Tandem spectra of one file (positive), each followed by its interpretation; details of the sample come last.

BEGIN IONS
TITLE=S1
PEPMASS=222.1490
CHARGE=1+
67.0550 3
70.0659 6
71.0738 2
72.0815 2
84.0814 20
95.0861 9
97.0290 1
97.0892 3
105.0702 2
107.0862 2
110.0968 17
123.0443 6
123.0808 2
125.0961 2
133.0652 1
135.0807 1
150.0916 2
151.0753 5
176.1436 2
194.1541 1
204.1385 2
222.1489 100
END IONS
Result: Main product ions: 110.0968 C7H12N+, 84.0814 C5H10N+. Ion formula C13H20NO2+; adduct and structure open. Collision energy 27.5.

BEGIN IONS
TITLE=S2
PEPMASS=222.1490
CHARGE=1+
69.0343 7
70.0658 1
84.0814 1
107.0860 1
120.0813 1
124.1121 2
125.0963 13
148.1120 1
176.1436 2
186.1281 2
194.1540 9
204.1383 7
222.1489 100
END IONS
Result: Main product ions: 204.1383 C13H18NO+, 194.1540 C12H20NO+, 186.1281 C13H16N+, 176.1436 C12H18N+, 125.0963 C8H13O+, 69.0343 C4H5O+. Ion formula C13H20NO2+; adduct and structure open. Collision energy 27.5.

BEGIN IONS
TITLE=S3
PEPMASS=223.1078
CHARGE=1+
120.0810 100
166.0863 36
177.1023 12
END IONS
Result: Fragment formulas: 177.1023 C10H13N2O+, 166.0863 C9H12NO2+, 120.0810 C8H10N+. Putatively Glycyl-L-phenylalanine (C11H14N2O3, [M+H]+): NCC(=O)NC(Cc1ccccc1)C(=O)O. Compound class: Organic acids and derivatives > Carboxylic acids and derivatives. Collision energy 27.5.

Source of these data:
Source given for the study: Stemona japonica
Instrument: Q Exactive
Data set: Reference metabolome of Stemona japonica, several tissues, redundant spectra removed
